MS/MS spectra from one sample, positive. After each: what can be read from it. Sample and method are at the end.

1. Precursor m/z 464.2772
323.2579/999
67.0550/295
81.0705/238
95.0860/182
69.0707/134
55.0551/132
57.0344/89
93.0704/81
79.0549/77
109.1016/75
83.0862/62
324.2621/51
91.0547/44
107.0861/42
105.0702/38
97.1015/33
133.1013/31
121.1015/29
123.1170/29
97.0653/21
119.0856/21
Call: LPE 17:2, C22H42NO7P, [M+H]+; lysophosphatidylethanolamine by its class-specific fragments. Energy setting: 27.5.
Peak assignments: 323.2579 C20H35O3+; 109.1016 C8H13+; 107.0861 C8H11+; 95.0860 C7H11+; 93.0704 C7H9+; 91.0547 C7H7+; 83.0862 C6H11+; 81.0705 C6H9+; 79.0549 C6H7+; 69.0707 C5H9+; 67.0550 C5H7+; 57.0344 C3H5O+; 55.0551 C4H7+

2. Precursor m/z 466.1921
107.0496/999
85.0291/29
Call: Likely formula C19H28O12 ([M+NH4]+, ion C19H32NO12+). Energy setting: 27.5.
Peak assignments: 107.0496 C7H7O+

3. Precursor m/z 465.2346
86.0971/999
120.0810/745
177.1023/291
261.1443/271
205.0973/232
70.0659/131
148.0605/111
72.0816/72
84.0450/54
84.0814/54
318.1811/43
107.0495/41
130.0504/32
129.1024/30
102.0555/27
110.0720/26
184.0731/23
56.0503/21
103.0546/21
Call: Likely formula C22H32N4O7 ([M+H]+, ion C22H33N4O7+). Likely class: Polypeptides. Energy setting: 27.5.
Peak assignments: 318.1811 C17H24N3O3+; 261.1443 C11H21N2O5+; 205.0973 C11H13N2O2+; 177.1023 C10H13N2O+; 148.0605 C5H10NO4+; 120.0810 C8H10N+; 107.0495 C7H7O+; 86.0971 C5H12N+; 84.0814 C5H10N+; 84.0450 C4H6NO+; 72.0816 C4H10N+; 70.0659 C4H8N+
Chance of each structure for C22H32N4O7 [M+H]+: CC(C)CC(NC(=O)C(Cc1ccccc1)NC(=O)CN)C(=O)NC(CCC(=O)O)C(=O)O (in silico) (0.13); something else (0.87)

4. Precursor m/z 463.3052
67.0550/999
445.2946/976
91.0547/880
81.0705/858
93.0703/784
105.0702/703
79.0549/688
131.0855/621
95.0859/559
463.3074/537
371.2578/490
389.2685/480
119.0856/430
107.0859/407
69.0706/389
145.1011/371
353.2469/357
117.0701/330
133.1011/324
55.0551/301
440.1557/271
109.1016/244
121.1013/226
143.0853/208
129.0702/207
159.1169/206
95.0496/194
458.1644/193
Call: Ion formula C27H43O6+; adduct and structure open. Energy setting: 27.5.
Peak assignments: 463.3074 precursor; 389.2685 C24H37O4+; 159.1169 C12H15+; 145.1011 C11H13+; 143.0853 C11H11+; 133.1011 C10H13+; 131.0855 C10H11+; 129.0702 C10H9+; 121.1013 C9H13+; 119.0856 C9H11+; 117.0701 C9H9+; 109.1016 C8H13+; 107.0859 C8H11+; 105.0702 C8H9+; 95.0859 C7H11+; 95.0496 C6H7O+; 93.0703 C7H9+; 91.0547 C7H7+; 81.0705 C6H9+; 79.0549 C6H7+; 69.0706 C5H9+; 67.0550 C5H7+; 55.0551 C4H7+

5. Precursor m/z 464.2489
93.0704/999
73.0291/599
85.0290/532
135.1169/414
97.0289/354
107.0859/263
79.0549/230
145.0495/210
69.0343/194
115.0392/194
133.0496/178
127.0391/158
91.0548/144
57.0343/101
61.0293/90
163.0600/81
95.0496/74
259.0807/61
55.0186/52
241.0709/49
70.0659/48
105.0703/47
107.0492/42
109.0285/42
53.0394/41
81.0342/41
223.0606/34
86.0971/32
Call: Likely formula C21H34O10 ([M+NH4]+, ion C21H38NO10+). Energy setting: 27.5.
Peak assignments: 241.0709 C11H13O6+; 163.0600 C6H11O5+; 145.0495 C6H9O4+; 135.1169 C10H15+; 133.0496 C5H9O4+; 127.0391 C6H7O3+; 115.0392 C5H7O3+; 109.0285 C6H5O2+; 107.0859 C8H11+; 107.0492 C7H7O+; 105.0703 C8H9+; 97.0289 C5H5O2+; 95.0496 C6H7O+; 93.0704 C7H9+; 91.0548 C7H7+; 85.0290 C4H5O2+; 81.0342 C5H5O+; 79.0549 C6H7+; 73.0291 C3H5O2+; 69.0343 C4H5O+; 61.0293 C2H5O2+; 57.0343 C3H5O+; 55.0186 C3H3O+; 53.0394 C4H5+
Chance of each structure for C21H34O10 [M+NH4]+: CC1(C)C2CC=C(COC3OC(COC4OCC(O)C(O)C4O)C(O)C(O)C3O)C1C2 (0.15); CC1(C)C2CC=C(COC3OC(COC4OC(CO)C(O)C4O)C(O)C(O)C3O)C1C2 (0.09); C=C(C)C1CC=C(COC2OC(COC3OCC(O)C(O)C3O)C(O)C(O)C2O)CC1 (in silico) (0.06); C=C1C(OC2OC(COC3OCC(O)C(O)C3O)C(O)C(O)C2O)CC2CC1C2(C)C (0.03); something else (0.67)

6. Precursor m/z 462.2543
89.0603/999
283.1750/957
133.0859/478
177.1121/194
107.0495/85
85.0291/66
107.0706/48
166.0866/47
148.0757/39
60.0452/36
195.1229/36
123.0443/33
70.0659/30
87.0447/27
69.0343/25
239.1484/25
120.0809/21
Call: Likely formula C18H36O12 ([M+NH4]+, ion C18H40NO12+). Likely class: Organooxygen compounds. Energy setting: 27.5.
Peak assignments: 283.1750 C12H27O7+; 177.1121 C8H17O4+; 166.0866 C9H12NO2+; 133.0859 C6H13O3+; 107.0706 C4H11O3+; 107.0495 C7H7O+; 89.0603 C4H9O2+; 85.0291 C4H5O2+
Chance of each structure for C18H36O12 [M+NH4]+: OCCOCCOCCOCCOCCOCCOC1OC(CO)C(O)C(O)C1O (in silico) (0.20); something else (0.80)

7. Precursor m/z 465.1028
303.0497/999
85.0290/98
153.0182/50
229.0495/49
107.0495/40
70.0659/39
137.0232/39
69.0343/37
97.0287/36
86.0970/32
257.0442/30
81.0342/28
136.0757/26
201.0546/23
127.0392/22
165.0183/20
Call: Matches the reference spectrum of Hyperoside. Formula C21H20O12, ion [M+H]+, structure C1(O)C(CO)OC(Oc2c(-c3ccc(O)c(O)c3)oc3cc(O)cc(O)c3c2=O)C(O)C1O. The isomer Isoquercitroside (O=c1c(OC2OC(C(O)CO)C(O)C2O)c(-c2ccc(O)c(O)c2)oc2cc(O)cc(O)c12) fits about as well. Energy setting: 27.5.
Peak assignments: 229.0495 C13H9O4+; 201.0546 C12H9O3+; 165.0183 C8H5O4+; 153.0182 C7H5O4+; 137.0232 C7H5O3+; 127.0392 C6H7O3+; 97.0287 C5H5O2+; 85.0290 C4H5O2+; 81.0342 C5H5O+; 69.0343 C4H5O+

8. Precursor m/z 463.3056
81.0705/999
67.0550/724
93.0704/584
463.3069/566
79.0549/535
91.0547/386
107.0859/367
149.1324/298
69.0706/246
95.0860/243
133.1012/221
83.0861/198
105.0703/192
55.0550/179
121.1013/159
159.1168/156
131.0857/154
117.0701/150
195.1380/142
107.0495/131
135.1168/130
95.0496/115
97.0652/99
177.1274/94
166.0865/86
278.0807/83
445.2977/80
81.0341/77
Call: Ion formula C27H43O6+; adduct and structure open. Energy setting: 27.5.
Peak assignments: 463.3069 precursor; 195.1380 C12H19O2+; 177.1274 C12H17O+; 159.1168 C12H15+; 149.1324 C11H17+; 135.1168 C10H15+; 133.1012 C10H13+; 131.0857 C10H11+; 121.1013 C9H13+; 117.0701 C9H9+; 107.0859 C8H11+; 107.0495 C7H7O+; 105.0703 C8H9+; 97.0652 C6H9O+; 95.0860 C7H11+; 95.0496 C6H7O+; 93.0704 C7H9+; 91.0547 C7H7+; 83.0861 C6H11+; 81.0705 C6H9+; 81.0341 C5H5O+; 79.0549 C6H7+; 69.0706 C5H9+; 67.0550 C5H7+; 55.0550 C4H7+

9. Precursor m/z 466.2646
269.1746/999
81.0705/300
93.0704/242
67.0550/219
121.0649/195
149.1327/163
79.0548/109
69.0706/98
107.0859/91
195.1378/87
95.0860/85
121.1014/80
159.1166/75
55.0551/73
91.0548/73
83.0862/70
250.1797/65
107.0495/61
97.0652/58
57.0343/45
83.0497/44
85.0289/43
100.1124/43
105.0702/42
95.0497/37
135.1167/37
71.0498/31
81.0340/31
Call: Likely formula C21H36O10 ([M+NH4]+, ion C21H40NO10+). Energy setting: 27.5.
Peak assignments: 269.1746 C15H25O4+; 195.1378 C12H19O2+; 159.1166 C12H15+; 149.1327 C11H17+; 121.1014 C9H13+; 121.0649 C8H9O+; 107.0859 C8H11+; 107.0495 C7H7O+; 105.0702 C8H9+; 97.0652 C6H9O+; 95.0860 C7H11+; 93.0704 C7H9+; 91.0548 C7H7+; 85.0289 C4H5O2+; 83.0862 C6H11+; 83.0497 C5H7O+; 81.0705 C6H9+; 79.0548 C6H7+; 69.0706 C5H9+; 67.0550 C5H7+; 57.0343 C3H5O+; 55.0551 C4H7+

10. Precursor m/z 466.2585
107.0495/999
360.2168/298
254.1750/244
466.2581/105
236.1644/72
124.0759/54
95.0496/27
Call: Ion C28H36NO5+; neutral C28H35NO5, RDBE 12; structure open. Energy setting: 27.5.
Peak assignments: 466.2581 precursor; 360.2168 C21H30NO4+; 254.1750 C14H24NO3+; 236.1644 C14H22NO2+; 124.0759 C7H10NO+; 107.0495 C7H7O+

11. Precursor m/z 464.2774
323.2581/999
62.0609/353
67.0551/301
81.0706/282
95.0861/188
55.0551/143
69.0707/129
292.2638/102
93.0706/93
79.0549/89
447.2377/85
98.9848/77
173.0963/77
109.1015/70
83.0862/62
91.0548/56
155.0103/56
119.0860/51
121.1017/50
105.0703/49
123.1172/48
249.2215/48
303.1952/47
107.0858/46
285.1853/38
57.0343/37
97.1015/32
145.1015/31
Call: Fragments are those of a lysophosphatidylethanolamine. Mass fits LPE 17:2, C22H42NO7P, as [M+H]+. Energy setting: 27.5.
Peak assignments: 323.2581 C20H35O3+; 292.2638 C19H34NO+; 249.2215 C17H29O+; 173.0963 C12H13O+; 155.0103 C3H8O5P+; 123.1172 C9H15+; 121.1017 C9H13+; 119.0860 C9H11+; 109.1015 C8H13+; 107.0858 C8H11+; 105.0703 C8H9+; 98.9848 H4O4P+; 95.0861 C7H11+; 93.0706 C7H9+; 91.0548 C7H7+; 83.0862 C6H11+; 81.0706 C6H9+; 79.0549 C6H7+; 69.0707 C5H9+; 67.0551 C5H7+; 62.0609 C2H8NO+; 55.0551 C4H7+

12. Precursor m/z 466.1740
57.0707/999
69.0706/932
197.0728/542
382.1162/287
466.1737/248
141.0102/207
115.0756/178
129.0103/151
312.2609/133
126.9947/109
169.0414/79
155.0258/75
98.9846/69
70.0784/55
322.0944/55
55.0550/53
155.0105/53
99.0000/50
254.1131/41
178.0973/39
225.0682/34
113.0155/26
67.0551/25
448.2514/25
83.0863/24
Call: Unknown. Energy setting: 27.5.

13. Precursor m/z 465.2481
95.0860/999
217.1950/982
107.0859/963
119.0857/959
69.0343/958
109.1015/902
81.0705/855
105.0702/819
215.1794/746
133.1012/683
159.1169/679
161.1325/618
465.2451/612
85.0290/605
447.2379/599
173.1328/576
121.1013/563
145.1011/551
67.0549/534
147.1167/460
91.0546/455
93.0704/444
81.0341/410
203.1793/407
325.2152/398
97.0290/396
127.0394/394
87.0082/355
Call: Unassigned. Energy setting: 27.5.

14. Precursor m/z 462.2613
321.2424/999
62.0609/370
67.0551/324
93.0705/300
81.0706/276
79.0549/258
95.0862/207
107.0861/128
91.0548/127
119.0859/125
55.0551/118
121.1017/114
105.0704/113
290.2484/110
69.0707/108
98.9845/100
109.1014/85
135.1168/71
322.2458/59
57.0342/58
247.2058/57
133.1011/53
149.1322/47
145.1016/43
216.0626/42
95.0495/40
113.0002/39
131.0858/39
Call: Fragments are those of a lysophosphatidylethanolamine. Mass fits LPE 17:3, C22H40NO7P, as [M+H]+. Energy setting: 27.5.
Peak assignments: 321.2424 C20H33O3+; 290.2484 C19H32NO+; 247.2058 C17H27O+; 149.1322 C11H17+; 145.1016 C11H13+; 135.1168 C10H15+; 133.1011 C10H13+; 121.1017 C9H13+; 119.0859 C9H11+; 109.1014 C8H13+; 107.0861 C8H11+; 105.0704 C8H9+; 98.9845 H4O4P+; 95.0862 C7H11+; 95.0495 C6H7O+; 93.0705 C7H9+; 91.0548 C7H7+; 81.0706 C6H9+; 79.0549 C6H7+; 69.0707 C5H9+; 67.0551 C5H7+; 62.0609 C2H8NO+; 57.0342 C3H5O+; 55.0551 C4H7+

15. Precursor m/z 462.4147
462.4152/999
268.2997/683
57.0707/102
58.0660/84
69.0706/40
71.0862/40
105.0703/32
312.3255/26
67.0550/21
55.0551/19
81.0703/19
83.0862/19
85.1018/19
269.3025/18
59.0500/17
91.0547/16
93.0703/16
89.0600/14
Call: Unassigned. Energy setting: 27.5.

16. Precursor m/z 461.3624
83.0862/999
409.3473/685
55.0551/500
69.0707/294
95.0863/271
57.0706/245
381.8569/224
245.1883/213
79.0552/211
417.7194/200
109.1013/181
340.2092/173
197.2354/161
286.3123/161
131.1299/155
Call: Ion formula C29H49O4+; adduct and structure open. Energy setting: 27.5.
Peak assignments: 109.1013 C8H13+; 95.0863 C7H11+; 83.0862 C6H11+; 79.0552 C6H7+; 69.0707 C5H9+; 57.0706 C4H9+; 55.0551 C4H7+

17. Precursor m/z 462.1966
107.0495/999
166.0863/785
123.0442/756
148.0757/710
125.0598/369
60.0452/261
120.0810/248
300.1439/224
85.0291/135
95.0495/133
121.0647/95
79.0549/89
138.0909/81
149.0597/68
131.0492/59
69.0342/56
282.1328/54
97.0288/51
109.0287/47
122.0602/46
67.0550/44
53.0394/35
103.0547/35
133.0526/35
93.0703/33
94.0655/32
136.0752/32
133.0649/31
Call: Ion formula C20H32NO11+; adduct and structure open. Energy setting: 27.5.
Peak assignments: 166.0863 C9H12NO2+; 149.0597 C9H9O2+; 148.0757 C9H10NO+; 138.0909 C8H12NO+; 131.0492 C9H7O+; 125.0598 C7H9O2+; 123.0442 C7H7O2+; 122.0602 C7H8NO+; 121.0647 C8H9O+; 120.0810 C8H10N+; 109.0287 C6H5O2+; 107.0495 C7H7O+; 97.0288 C5H5O2+; 95.0495 C6H7O+; 85.0291 C4H5O2+; 79.0549 C6H7+; 69.0342 C4H5O+; 67.0550 C5H7+; 60.0452 C2H6NO+

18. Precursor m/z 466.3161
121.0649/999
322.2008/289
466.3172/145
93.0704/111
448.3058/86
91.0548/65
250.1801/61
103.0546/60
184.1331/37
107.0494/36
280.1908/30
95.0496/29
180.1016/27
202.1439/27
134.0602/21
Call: Ion formula C26H44NO6+; adduct and structure open. Energy setting: 27.5.
Peak assignments: 466.3172 precursor; 448.3058 C26H42NO5+; 250.1801 C15H24NO2+; 121.0649 C8H9O+; 103.0546 C8H7+; 93.0704 C7H9+; 91.0548 C7H7+

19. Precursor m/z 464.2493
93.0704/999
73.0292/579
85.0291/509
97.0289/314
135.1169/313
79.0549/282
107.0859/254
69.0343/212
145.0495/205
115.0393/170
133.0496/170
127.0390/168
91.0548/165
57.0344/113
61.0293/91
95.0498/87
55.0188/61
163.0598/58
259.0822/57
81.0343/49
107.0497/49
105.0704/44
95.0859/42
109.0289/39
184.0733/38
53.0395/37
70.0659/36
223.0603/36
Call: Likely formula C21H34O10 ([M+NH4]+, ion C21H38NO10+). Energy setting: 27.5.
Peak assignments: 259.0822 C11H15O7+; 163.0598 C6H11O5+; 145.0495 C6H9O4+; 135.1169 C10H15+; 133.0496 C5H9O4+; 127.0390 C6H7O3+; 115.0393 C5H7O3+; 107.0859 C8H11+; 107.0497 C7H7O+; 105.0704 C8H9+; 97.0289 C5H5O2+; 95.0859 C7H11+; 95.0498 C6H7O+; 93.0704 C7H9+; 91.0548 C7H7+; 85.0291 C4H5O2+; 81.0343 C5H5O+; 79.0549 C6H7+; 73.0292 C3H5O2+; 69.0343 C4H5O+; 61.0293 C2H5O2+; 57.0344 C3H5O+; 55.0188 C3H3O+
Chance of each structure for C21H34O10 [M+NH4]+: CC1(C)C2CC=C(COC3OC(COC4OCC(O)C(O)C4O)C(O)C(O)C3O)C1C2 (0.15); CC1(C)C2CC=C(COC3OC(COC4OC(CO)C(O)C4O)C(O)C(O)C3O)C1C2 (0.09); C=C(C)C1CC=C(COC2OC(COC3OCC(O)C(O)C3O)C(O)C(O)C2O)CC1 (in silico) (0.06); C=C1C(OC2OC(COC3OCC(O)C(O)C3O)C(O)C(O)C2O)CC2CC1C2(C)C (0.03); something else (0.67)

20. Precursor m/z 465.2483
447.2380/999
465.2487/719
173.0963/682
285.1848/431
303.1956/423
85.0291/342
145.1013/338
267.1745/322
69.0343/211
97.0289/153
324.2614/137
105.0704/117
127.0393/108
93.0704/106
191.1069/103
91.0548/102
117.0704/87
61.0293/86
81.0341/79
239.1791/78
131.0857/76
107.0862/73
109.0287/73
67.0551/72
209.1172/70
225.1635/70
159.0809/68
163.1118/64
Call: Ion formula C25H37O8+; adduct and structure open. Energy setting: 27.5.
Peak assignments: 465.2487 precursor; 447.2380 C25H35O7+; 303.1956 C19H27O3+; 285.1848 C19H25O2+; 267.1745 C19H23O+; 239.1791 C18H23+; 225.1635 C17H21+; 209.1172 C12H17O3+; 191.1069 C12H15O2+; 173.0963 C12H13O+; 163.1118 C11H15O+; 159.0809 C11H11O+; 145.1013 C11H13+; 131.0857 C10H11+; 127.0393 C6H7O3+; 117.0704 C9H9+; 109.0287 C6H5O2+; 107.0862 C8H11+; 105.0704 C8H9+; 97.0289 C5H5O2+; 93.0704 C7H9+; 91.0548 C7H7+; 85.0291 C4H5O2+; 81.0341 C5H5O+; 69.0343 C4H5O+; 67.0551 C5H7+; 61.0293 C2H5O2+

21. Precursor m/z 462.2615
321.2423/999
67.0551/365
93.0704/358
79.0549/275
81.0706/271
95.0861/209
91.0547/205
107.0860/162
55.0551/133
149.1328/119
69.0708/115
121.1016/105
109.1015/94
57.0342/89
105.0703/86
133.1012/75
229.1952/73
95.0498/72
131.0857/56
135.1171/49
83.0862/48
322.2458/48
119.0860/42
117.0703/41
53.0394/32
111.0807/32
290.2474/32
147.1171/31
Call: Level 3: LPE 17:3 | C22H40NO7P | [M+H]+. Energy setting: 27.5.
Peak assignments: 321.2423 C20H33O3+; 229.1952 C17H25+; 149.1328 C11H17+; 135.1171 C10H15+; 133.1012 C10H13+; 131.0857 C10H11+; 121.1016 C9H13+; 119.0860 C9H11+; 117.0703 C9H9+; 109.1015 C8H13+; 107.0860 C8H11+; 105.0703 C8H9+; 95.0861 C7H11+; 95.0498 C6H7O+; 93.0704 C7H9+; 91.0547 C7H7+; 83.0862 C6H11+; 81.0706 C6H9+; 79.0549 C6H7+; 69.0708 C5H9+; 67.0551 C5H7+; 57.0342 C3H5O+; 55.0551 C4H7+

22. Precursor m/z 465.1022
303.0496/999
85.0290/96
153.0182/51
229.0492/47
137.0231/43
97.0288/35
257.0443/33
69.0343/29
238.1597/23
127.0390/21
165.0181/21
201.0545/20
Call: Level 2: Hyperoside | C21H20O12 | [M+H]+ | O=c1c(OC2OC(CO)C(O)C(O)C2O)c(-c2ccc(O)c(O)c2)oc2cc(O)cc(O)c12 Could also be Isoquercitroside (O=c1c(OC2OC(C(O)CO)C(O)C2O)c(-c2ccc(O)c(O)c2)oc2cc(O)cc(O)c12). Energy setting: 27.5.
Peak assignments: 257.0443 C14H9O5+; 229.0492 C13H9O4+; 201.0545 C12H9O3+; 165.0181 C8H5O4+; 153.0182 C7H5O4+; 137.0231 C7H5O3+; 127.0390 C6H7O3+; 97.0288 C5H5O2+; 85.0290 C4H5O2+; 69.0343 C4H5O+

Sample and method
Study organism: Cucurbita moschata
Instrument: Q Exactive
Title: Reference metabolome of Cucurbita moschata, several tissues, redundant spectra removed
